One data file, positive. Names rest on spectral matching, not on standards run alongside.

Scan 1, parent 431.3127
m/z 83.0846 = 6%, 106.0504 = 80% [C3H8NO3+], 116.0325 = 7%, 121.1006 = 5% [C9H13+], 145.0618 = 68% [C5H9N2O3+], 163.0728 = 39% [C5H11N2O4+], 233.2310 = 10%, 251.2374 = 17% [C17H31O+ (loss of C5H12N2O5)], 280.2629 = 25%, 298.2753 = 54% [C18H36NO2+ (loss of C4H7NO4)], 299.2798 = 8%, 308.2566 = 14%, 326.2698 = 100% [C19H36NO3+ (loss of C3H7NO3)], 327.2742 = 24%, 395.2937 = 28%, 413.3032 = 63% [C22H41N2O5+ (loss of H2O)], 414.3045 = 16%, 415.3174 = 6%
Result: Ion C22H43N2O6+, likely [M+H]+ of C22H42N2O6; structure open. It comes off at 5.2 min.
Ranked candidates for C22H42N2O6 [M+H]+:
  N-3-hydroxy-13-methyl-hexadecanoyl glycyl-serine, CC(C)CCCCCCCCCCCC(O)CC(=O)NCC(=O)NC(CO)C(=O)O, p=46%
  CCCCCCCCCCCCCCC(O)CC(=O)NCC(=O)NC(CO)C(=O)O (in silico), p=4%
  not listed, p=50%

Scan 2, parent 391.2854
m/z 93.0698 = 4%, 95.0855 = 5%, 105.0700 = 5% [C8H9+], 107.0856 = 6% [C8H11+], 119.0854 = 8% [C9H11+], 131.0859 = 5% [C10H11+], 133.1016 = 7% [C10H13+], 145.1017 = 8% [C11H13+], 147.1170 = 9% [C11H15+], 159.1176 = 7% [C12H15+], 173.1331 = 4% [C13H17+], 207.1390 = 4% [C13H19O2+ (loss of C11H20O2)], 213.1651 = 8% [C16H21+ (loss of C8H18O4)], 319.2443 = 5% [C24H31+ (loss of H8O4)], 337.2538 = 11% [C24H33O+ (loss of 3 H2O)], 355.2651 = 100% [C24H35O2+ (loss of 2 H2O)], 356.2678 = 19%, 373.2745 = 15% [C24H37O3+ (loss of H2O)]
Result: cholic acid, C24H40O5, [M+H-H2O]+, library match (level 2). SMILES CC(CCC(=O)O)C1CCC2C3C(O)CC4CC(O)CCC4(C)C3CC(O)C12C Could also be 1beta,3alpha,7alpha-Trihydroxy-5beta-cholan-24-oic Acid (CC(CCC(=O)O)C1CCC2C3C(O)CC4CC(O)CC(O)C4(C)C3CCC12C). It comes off at 3.4 min.

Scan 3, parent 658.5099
m/z 85.1014 = 31% [C6H13+], 89.0599 = 71% [C4H9O2+], 99.1171 = 11% [C7H15+], 113.1334 = 10% [C8H17+], 117.0915 = 10% [C6H13O2+], 127.1492 = 9% [C9H19+], 133.0866 = 75% [C6H13O3+], 177.1133 = 55% [C8H17O4+], 178.1140 = 8%, 183.2090 = 8%, 221.1419 = 17% [C13H19NO2+•], 271.2643 = 9% [C17H35O2+], 309.1935 = 7%, 315.2950 = 8%, 459.2815 = 21% [C20H43O11+ (loss of C13H29N)], 641.4861 = 81% [C33H69O11+ (loss of NH3)], 642.4877 = 30%, 658.5128 = 100% [C33H72NO11+ precursor]
Result: The ion is C33H72NO11+. Likely class: Organooxygen compounds. It comes off at 6.0 min.

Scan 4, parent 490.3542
m/z 79.0543 = 4% [C6H7+], 81.0707 = 5% [C6H9+], 85.0281 = 36% [C4H5O2+], 86.0289 = 2%, 91.0540 = 4% [C7H7+], 93.0693 = 5% [C7H9+], 95.0857 = 2% [C7H11+], 107.0858 = 2% [C8H11+], 119.0859 = 3% [C9H11+], 123.0820 = 2%, 129.0728 = 3%, 131.0853 = 5% [C10H11+], 144.1012 = 4%, 145.1034 = 2%, 215.0234 = 2%, 334.0970 = 3%, 488.3085 = 3%, 490.3545 = 100% [C29H48NO5+ precursor]
Result: The ion is C29H48NO5+. It comes off at 4.8 min.

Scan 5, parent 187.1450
m/z 86.0965 = 24% [C5H12N+ (loss of C4H7NO2)], 113.1054 = 5%, 114.0916 = 41% [C6H12NO+ (loss of C3H7NO)], 115.0935 = 3%, 118.0654 = 7%, 128.1077 = 49% [C7H14NO+ (loss of C2H5NO)], 129.1085 = 4%, 131.1184 = 55% [C6H15N2O+ (loss of C3H4O)], 132.1224 = 6%, 143.0719 = 3%, 144.0808 = 7%, 145.1345 = 59% [C7H17N2O+ (loss of C2H2O)], 146.0602 = 17%, 146.1363 = 4%, 169.1351 = 4%, 170.0619 = 5%, 170.1526 = 3%, 187.1449 = 100% [C9H19N2O2+ precursor]
Result: Ion C9H19N2O2+, likely [M+H]+ of C9H18N2O2; structure open. Likely class: Carboxylic acids and derivatives. It comes off at 2.6 min.
Ranked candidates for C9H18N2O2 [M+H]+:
  N-(4-acetamidobutyl)propanamide, CCC(=O)NCCCCNC(C)=O (in silico), p=20%
  not listed, p=80%

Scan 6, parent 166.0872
m/z 84.9581 = 60%, 88.0738 = 11%, 102.9714 = 10%, 103.0537 = 35% [C8H7+ (loss of CH5NO2)], 104.0597 = 10%, 110.0356 = 33% [C6H6O2+•], 110.0975 = 10% [C7H12N+ (loss of C2O2)], 111.0350 = 14%, 118.9432 = 12%, 119.0241 = 12%, 120.0807 = 100% [C8H10N+ (loss of CH2O2)], 121.0862 = 10%, 125.0409 = 8%, 130.9951 = 9%, 143.9943 = 9%, 149.0958 = 10%, 162.0031 = 11%, 166.0875 = 21% [C9H12NO2+ precursor]
Result: Ion C9H12NO2+, likely [M+H]+ of C9H11NO2; structure open. It comes off at 1.4 min.
Ranked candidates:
  Phenylalanine, NC(Cc1ccccc1)C(=O)O as [M+H]+, p=9%
  Cinnamic acid, O=C(O)C=Cc1ccccc1 as [M+NH4]+, p=4%
  not listed, p=87%

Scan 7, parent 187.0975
m/z 79.0550 = 13% [C6H7+ (loss of C3H8O4)], 81.0706 = 11% [C6H9+ (loss of C3H6O4)], 85.0283 = 3%, 95.0851 = 54% [C7H11+ (loss of C2H4O4)], 96.0884 = 4%, 99.0836 = 4%, 105.0699 = 9% [C8H9+ (loss of CH6O4)], 113.1025 = 4%, 121.0615 = 3%, 123.0810 = 100% [C8H11O+ (loss of CH2O2 + H2O)], 124.0843 = 13%, 141.0931 = 15%, 151.0754 = 59% [C9H11O2+ (loss of 2 H2O)], 155.1134 = 9%, 169.0859 = 35% [C9H13O3+ (loss of H2O)], 170.0932 = 3%, 170.1566 = 4%, 187.1007 = 43%
Result: Ion C9H15O4+, likely [M+H]+ of C9H14O4; structure open. It comes off at 2.8 min.

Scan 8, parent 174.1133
m/z 82.0665 = 2%, 86.0963 = 100% [C5H12N+ (loss of C3H4O3)], 128.0730 = 3%, 128.1074 = 89% [C7H14NO+ (loss of CH2O2)], 129.1108 = 5%, 132.1023 = 75% [C6H14NO2+ (loss of C2H2O)], 133.1067 = 3%, 156.1032 = 6% [C8H14NO2+ (loss of H2O)], 174.1140 = 11% [C8H16NO3+ precursor]
Result: C8H15NO3, seen as [M+H]+. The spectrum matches N-acetyl-l-leucine, CC(=O)NC(CC(C)C)C(=O)O (MSI level 2). Alternative with the same formula: N-Acetyl-D-allo-isoleucine (CCC(C)C(NC(C)=O)C(=O)O). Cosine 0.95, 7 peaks. It comes off at 2.8 min.

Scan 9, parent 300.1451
m/z 77.0401 = 3%, 91.0544 = 3%, 93.0688 = 4%, 95.0472 = 2%, 97.0306 = 3%, 103.0518 = 5%, 121.0649 = 73% [C8H9O+ (loss of C6H13NO5)], 122.0689 = 4%, 150.0919 = 4% [C9H12NO+ (loss of C5H10O5)], 162.0739 = 6%, 166.2153 = 2%, 264.1339 = 3%, 282.1354 = 100% [C14H20NO5+ (loss of H2O)], 283.1386 = 16%, 284.1414 = 4%, 300.1460 = 7% [C14H22NO6+ precursor]
Result: Ion C14H22NO6+, likely [M+H]+ of C14H21NO6; structure open. It comes off at 0.6 min.
Ranked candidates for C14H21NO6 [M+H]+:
  Oc1ccc(CCNCC2(O)OCC(O)C(O)C2O)cc1 (in silico), p=6%
  OCC1OC(O)(CNCCc2ccc(O)cc2)C(O)C1O (in silico), p=5%
  not listed, p=89%

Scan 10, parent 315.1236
m/z 77.0391 = 5% [C6H5+], 81.0702 = 8% [C6H9+], 83.0871 = 6%, 93.0708 = 5% [C7H9+], 95.0859 = 8% [C7H11+], 97.0655 = 5% [C6H9O+], 105.0348 = 22%, 109.1004 = 11%, 121.0985 = 6%, 129.0688 = 5%, 149.0605 = 100% [C9H9O2+ (loss of C9H10O3)], 165.0926 = 6%, 171.0340 = 6%, 183.1052 = 6%, 227.0386 = 5%, 279.2013 = 11%, 280.2595 = 8%, 298.2729 = 8%
Result: The ion is C18H19O5+. It comes off at 4.2 min.
Ranked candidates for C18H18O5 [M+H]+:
  Diethylene glycol dibenzoate, O=C(OCCOCCOC(=O)c1ccccc1)c1ccccc1, p=21%
  not listed, p=79%

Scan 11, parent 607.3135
m/z 124.0751 = 10%, 138.0914 = 6% [C8H12NO+], 148.0773 = 17%, 166.0874 = 43% [C9H12NO2+], 180.1030 = 100% [C10H14NO2+], 181.1061 = 9%, 229.1340 = 6% [C14H17N2O+], 245.1279 = 13%, 257.1281 = 14% [C15H17N2O2+], 273.1615 = 7% [C16H21N2O2+], 285.1209 = 7% [C11H17N4O5+], 287.1412 = 6%, 291.1719 = 37% [C16H23N2O3+], 299.1455 = 10%, 301.1568 = 22% [C17H21N2O3+], 303.1728 = 53% [C20H21N3+•], 304.1741 = 12%, 305.1526 = 29% [C19H19N3O+•]
Result: Ion C33H43N4O7+, likely [M+H]+ of C33H42N4O7; structure open. Likely class: Tetrapyrroles and derivatives. It comes off at 3.6 min.

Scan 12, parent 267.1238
m/z 115.0542 = 12% [C9H7+ (loss of C5H12O5)], 116.0631 = 4%, 128.0625 = 9%, 129.0698 = 12% [C10H9+ (loss of C4H10O5)], 131.0839 = 6%, 141.0697 = 10% [C11H9+ (loss of C3H10O5)], 144.0569 = 8%, 145.0649 = 7% [C10H9O+ (loss of C4H10O4)], 146.0723 = 6%, 159.0814 = 19% [C11H11O+ (loss of C3H8O4)], 173.0604 = 5% [C11H9O2+ (loss of C3H10O3)], 187.0774 = 12%, 189.0557 = 4% [C11H9O3+ (loss of C3H10O2)], 189.0924 = 5% [C12H13O2+ (loss of C2H6O3)], 204.0771 = 7%, 231.1221 = 5%, 249.1139 = 100% [C14H17O4+ (loss of H2O)], 250.1172 = 23%
Result: Ion C14H19O5+, likely [M+H]+ of C14H18O5; structure open. It comes off at 2.8 min.

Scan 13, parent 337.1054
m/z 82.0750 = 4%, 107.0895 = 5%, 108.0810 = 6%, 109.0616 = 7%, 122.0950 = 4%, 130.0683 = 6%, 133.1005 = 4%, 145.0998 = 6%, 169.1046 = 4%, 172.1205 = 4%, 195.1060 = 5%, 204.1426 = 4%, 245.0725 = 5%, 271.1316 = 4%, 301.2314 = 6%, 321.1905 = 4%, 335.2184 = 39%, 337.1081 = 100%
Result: Unknown. It comes off at 4.3 min.

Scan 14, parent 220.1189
m/z 85.0652 = 3% [C5H9O+ (loss of C4H9NO4)], 90.0548 = 78% [C3H8NO2+ (loss of C6H10O3)], 91.0574 = 4%, 95.0499 = 2% [C6H7O+ (loss of C3H11NO4)], 98.0238 = 8% [C4H4NO2+ (loss of C5H14O3)], 103.0753 = 6% [C5H11O2+ (loss of C4H7NO3)], 113.0588 = 2%, 116.0342 = 8% [C4H6NO3+ (loss of C5H12O2)], 124.0756 = 5% [C7H10NO+ (loss of C2H8O4)], 142.0839 = 3%, 160.0982 = 2% [C7H14NO3+ (loss of C2H4O2)], 174.1141 = 3%, 184.0975 = 30% [C9H14NO3+ (loss of 2 H2O)], 185.1018 = 3%, 202.1077 = 53% [C9H16NO4+ (loss of H2O)], 203.1104 = 5%, 204.1073 = 2%, 220.1190 = 100% [C9H18NO5+ precursor]
Result: Putatively pantothenic acid (C9H17NO5, [M+H]+): CC(C)(CO)C(O)C(=O)NCCC(=O)O. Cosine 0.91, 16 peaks. It comes off at 2.4 min.

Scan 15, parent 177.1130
m/z 79.0536 = 4%, 81.0694 = 2%, 85.0279 = 2%, 93.0698 = 3%, 95.0838 = 6%, 97.0645 = 61% [C6H9O+ (loss of C2H8O3)], 98.0662 = 6%, 119.0495 = 4%, 123.0798 = 14% [C8H11O+ (loss of 3 H2O)], 125.1054 = 2%, 131.9510 = 2%, 141.0913 = 100% [C8H13O2+ (loss of 2 H2O)], 142.0995 = 6%, 159.1027 = 6% [C8H15O3+ (loss of H2O)], 162.9943 = 2%, 163.1242 = 2%
Result: Ion C8H17O4+, likely [M+H]+ of C8H16O4; structure open. It comes off at 2.5 min.
Ranked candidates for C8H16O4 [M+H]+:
  CC(O)C1(O)CCC(O)OC1C (in silico), p=8%
  2,3-Dihydropyrenophorolic acid, CC(O)CCC(O)CCC(=O)O, p=4%
  not listed, p=88%

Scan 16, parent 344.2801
m/z 76.0392 = 80% [C2H6NO2+], 77.0377 = 7%, 81.0701 = 7% [C6H9+], 83.0857 = 10% [C6H11+], 97.1019 = 6% [C7H13+], 105.0334 = 53% [C7H5O+], 106.0359 = 5%, 121.1013 = 6% [C9H13+], 135.1169 = 6% [C10H15+], 149.1329 = 7% [C11H17+ (loss of C8H21NO4)], 163.0758 = 100% [C10H11O2+ (loss of C9H27NO2)], 164.0819 = 12%, 233.2274 = 8% [C17H29+ (loss of C2H9NO4)], 251.2393 = 14%, 326.2717 = 36%, 327.2709 = 8%, 342.2669 = 9%, 344.2845 = 5% [C19H38NO4+ precursor]
Result: The ion is C19H38NO4+. Likely class: Carboxylic acids and derivatives. It comes off at 5.7 min.

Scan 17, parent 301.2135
m/z 84.0807 = 17% [C5H10N+], 112.0761 = 8% [C6H10NO+ (loss of C9H19NO3)], 114.0916 = 21% [C6H12NO+ (loss of C9H17NO3)], 124.0762 = 2%, 128.0713 = 10% [C6H10NO2+ (loss of C9H19NO2)], 131.1188 = 4%, 142.1233 = 2%, 143.1183 = 6% [C7H15N2O+ (loss of C8H14O3)], 157.1345 = 3%, 180.1029 = 10%, 187.1089 = 100% [C8H15N2O3+ (loss of C7H14O)], 188.1127 = 10%, 255.2081 = 9% [C14H27N2O2+ (loss of CH2O2)], 256.1923 = 3%, 301.2139 = 35% [C15H29N2O4+ precursor]
Result: The ion is C15H29N2O4+. Likely class: Carboxylic acids and derivatives. It comes off at 2.8 min.

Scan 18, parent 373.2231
m/z 81.0704 = 9% [C6H9+], 85.0282 = 7% [C4H5O2+], 95.0857 = 8% [C7H11+], 107.0852 = 6% [C8H11+], 109.1014 = 41% [C8H13+], 119.0858 = 23% [C9H11+], 121.1006 = 8% [C9H13+], 123.0819 = 6%, 133.1023 = 15% [C10H13+], 135.1178 = 55% [C10H15+], 137.0954 = 12%, 151.1145 = 9%, 151.1491 = 9% [C11H19+], 175.1488 = 37% [C13H19+ (loss of C6H14O7)], 193.1597 = 56% [C13H21O+ (loss of C6H12O6)], 194.1644 = 8%, 211.1713 = 100%, 212.1752 = 6%
Result: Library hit: CC1=C(CCC(C)OC2OC(CO)C(O)C(O)C2O)C(C)(C)CC(=O)C1; C19H32O7; [M+H]+. Could also be 3,5,5-Trimethyl-4-[3-(beta-D-glucopyranosyloxy)butyl]-2-cyclohexene-1-one (CC1=CC(=O)CC(C)(C)C1CCC(C)OC1OC(CO)C(O)C(O)C1O). It comes off at 2.9 min.

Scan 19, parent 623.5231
m/z 323.2575 = 100% [C18H36NaO3+], 324.2607 = 18%, 620.4432 = 23%, 621.4491 = 8%
Result: The ion is C36H72NaO6+. Likely class: Fatty Acyls. It comes off at 5.9 min.

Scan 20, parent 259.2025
m/z 84.0445 = 45% [C4H6NO+ (loss of C9H21NO2)], 84.0795 = 6%, 86.0961 = 100% [C5H12N+ (loss of C8H15NO3)], 114.0902 = 8%, 114.9856 = 8%, 127.0816 = 6%, 128.0719 = 19% [C6H10NO2+ (loss of C7H17NO)], 128.1086 = 7%, 130.0503 = 12% [C5H8NO3+ (loss of C8H19N)], 130.0910 = 6%, 132.1020 = 40% [C6H14NO2+ (loss of C7H13NO)], 137.0583 = 10%, 189.0648 = 7%, 198.1121 = 14%, 222.1173 = 6%, 242.2019 = 6%, 244.1172 = 7%, 259.2058 = 17%
Result: Ion C13H27N2O3+, likely [M+H]+ of C13H26N2O3; structure open. Likely class: Carboxylic acids and derivatives. It comes off at 2.6 min.

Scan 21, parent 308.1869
m/z 91.0543 = 10% [C7H7+], 93.0697 = 5% [C7H9+], 99.0803 = 11% [C6H11O+], 103.0547 = 8% [C8H7+], 121.0648 = 100% [C8H9O+ (loss of C9H17NO3)], 122.0684 = 8%, 125.0970 = 4%, 132.0807 = 4% [C9H10N+ (loss of C8H16O4)], 136.0136 = 5%, 137.0469 = 68% [C7H7NO2+•], 138.0488 = 6%, 148.0765 = 16% [C9H10NO+ (loss of C8H16O3)], 153.0411 = 18%, 171.1017 = 5% [C9H15O3+ (loss of C8H11NO)], 188.1293 = 6% [C9H18NO3+ (loss of C8H8O)], 194.0818 = 32% [C10H12NO3+ (loss of C7H14O)], 289.1370 = 4%, 308.1894 = 9% [C17H26NO4+ precursor]
Result: The ion is C17H26NO4+. Likely class: Carboxylic acids and derivatives. It comes off at 3.0 min.

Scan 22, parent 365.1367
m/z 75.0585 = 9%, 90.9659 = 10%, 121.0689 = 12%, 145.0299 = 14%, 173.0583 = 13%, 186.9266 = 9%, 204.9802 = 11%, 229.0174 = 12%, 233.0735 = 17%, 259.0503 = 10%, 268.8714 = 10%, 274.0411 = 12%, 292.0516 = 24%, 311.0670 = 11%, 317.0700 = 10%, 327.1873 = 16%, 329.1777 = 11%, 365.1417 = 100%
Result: No annotation. It comes off at 2.2 min.

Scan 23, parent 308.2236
m/z 92.0495 = 30% [C6H6N+], 108.0449 = 51% [C6H6NO+], 110.0617 = 7%, 122.0612 = 17% [C7H8NO+ (loss of C11H22O2)], 123.0677 = 7%, 125.0587 = 10%, 136.0754 = 7% [C8H10NO+ (loss of C10H20O2)], 154.0635 = 10% [C8H10O3+•], 156.0128 = 50%, 156.0783 = 75%, 158.0955 = 6%, 173.0568 = 13%, 218.0249 = 8%, 245.1055 = 10%, 272.2018 = 9% [C18H26NO+ (loss of 2 H2O)], 290.2155 = 60%, 291.2129 = 7%, 308.2234 = 100% [C18H30NO3+ precursor]
Result: Ion C18H30NO3+, likely [M+H]+ of C18H29NO3; structure open. It comes off at 3.2 min.

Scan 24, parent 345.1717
m/z 97.0643 = 11% [C6H9O+], 105.0328 = 46%, 105.0693 = 10% [C8H9+], 107.0853 = 11% [C8H11+], 121.1014 = 11% [C9H13+], 124.0770 = 11%, 125.0960 = 13% [C8H13O+], 133.0650 = 20% [C9H9O+], 137.0598 = 77% [C8H9O2+], 138.0570 = 16%, 163.0761 = 100% [C10H11O2+ (loss of C10H14O3)], 164.0752 = 11%, 180.1019 = 17%, 194.1193 = 16%, 206.1194 = 32%, 222.1149 = 67%, 223.1136 = 10%, 311.1916 = 13%
Result: The ion is C20H25O5+. It comes off at 3.0 min.
Ranked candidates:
  Secoisolariciresinol, COc1cc(CC(CO)C(CO)Cc2ccc(O)c(OC)c2)ccc1O as [M+H-H2O]+, p=26%
  3,4-Divanillyltetrahydrofuran, COc1cc(CC2COCC2Cc2ccc(O)c(OC)c2)ccc1O as [M+H]+, p=11%
  not listed, p=63%

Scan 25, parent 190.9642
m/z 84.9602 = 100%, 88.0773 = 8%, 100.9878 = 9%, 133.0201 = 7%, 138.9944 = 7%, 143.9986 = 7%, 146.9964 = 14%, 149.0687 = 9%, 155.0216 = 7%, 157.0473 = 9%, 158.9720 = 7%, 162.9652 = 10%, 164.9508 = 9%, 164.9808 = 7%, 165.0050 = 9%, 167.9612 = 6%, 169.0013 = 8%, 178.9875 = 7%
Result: Not annotated. It comes off at 1.8 min.

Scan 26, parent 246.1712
m/z 86.0620 = 6%, 86.0969 = 13% [C5H12N+ (loss of C7H12O4)], 114.0549 = 18% [C5H8NO2+ (loss of C7H16O2)], 115.0548 = 10% [C9H7+ (loss of C3H17NO4)], 128.0632 = 10% [C10H8+•], 129.0701 = 11% [C10H9+ (loss of C2H15NO4)], 131.0862 = 9% [C10H11+ (loss of C2H13NO4)], 132.0296 = 9% [C4H6NO4+ (loss of C8H18)], 132.0667 = 100% [C5H10NO3+ (loss of C7H14O)], 139.1084 = 9%, 141.0715 = 13%, 161.0604 = 8%, 171.0826 = 7%, 189.0934 = 9%, 200.1672 = 11%, 203.0759 = 7%, 228.1611 = 9%, 246.1722 = 12% [C12H24NO4+ precursor]
Result: The ion is C12H24NO4+. It comes off at 2.8 min.

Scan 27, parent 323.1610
m/z 81.0712 = 2%, 96.0811 = 5% [C6H10N+], 106.0622 = 2%, 122.0597 = 3%, 124.0760 = 40% [C7H10NO+ (loss of C9H13NO4)], 125.0779 = 2%, 136.0759 = 54% [C8H10NO+ (loss of C8H13NO4)], 137.0776 = 3%, 138.0917 = 2%, 164.0711 = 99% [C9H10NO2+ (loss of C7H13NO3)], 165.0746 = 6%, 182.0822 = 100% [C9H12NO3+ (loss of C7H11NO2)], 183.0880 = 10%
Result: Ion formula probably C16H23N2O5+. It comes off at 2.8 min.

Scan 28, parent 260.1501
m/z 86.0231 = 2%, 99.0804 = 4% [C6H11O+ (loss of C6H11NO4)], 100.0398 = 34% [C4H6NO2+ (loss of C8H16O3)], 116.0700 = 5% [C5H10NO2+ (loss of C7H12O3)], 118.0503 = 11% [C4H8NO3+ (loss of C8H14O2)], 146.0454 = 100% [C5H8NO4+ (loss of C7H14O)], 147.0470 = 3%, 214.1452 = 21% [C11H20NO3+ (loss of CH2O2)], 215.1487 = 3%, 260.1501 = 6% [C12H22NO5+ precursor]
Result: Ion C12H22NO5+, likely [M+H]+ of C12H21NO5; structure open. Likely class: Carboxylic acids and derivatives. It comes off at 2.8 min.
Ranked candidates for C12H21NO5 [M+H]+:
  CCCCCC(=O)CC(NC(C)C(=O)O)C(=O)O (in silico), p=20%
  not listed, p=80%

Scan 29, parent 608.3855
m/z 86.0957 = 6%, 87.0447 = 10% [C4H7O2+], 89.0597 = 94% [C4H9O2+], 131.0699 = 7% [C6H11O3+], 133.0867 = 100% [C6H13O3+], 134.0911 = 6%, 175.0971 = 5% [C8H15O4+], 177.1139 = 50%, 221.1380 = 20% [C10H21O5+], 265.1667 = 7%, 283.1754 = 6% [C12H27O7+], 309.1926 = 8% [C14H29O7+], 397.2421 = 5%, 547.3392 = 6%, 591.3593 = 63% [C26H55O14+ (loss of NH3)], 592.3663 = 17%, 605.2186 = 5%, 608.3900 = 30% [C26H58NO14+ precursor]
Result: The ion is C26H58NO14+. Likely class: Organooxygen compounds. It comes off at 2.9 min.

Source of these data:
Organism or sample type: Homo sapiens
Mass spectrometer: maXis
Study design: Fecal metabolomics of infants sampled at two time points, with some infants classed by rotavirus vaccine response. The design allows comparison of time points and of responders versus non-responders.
Recent antibiotic use: <1 week
Material: stool
Clinical group: rotavirus vaccine responder
Extract: ethanol extraction
Data set: CMI - UVA Fecal Metabolomics 10.11.2018
Repository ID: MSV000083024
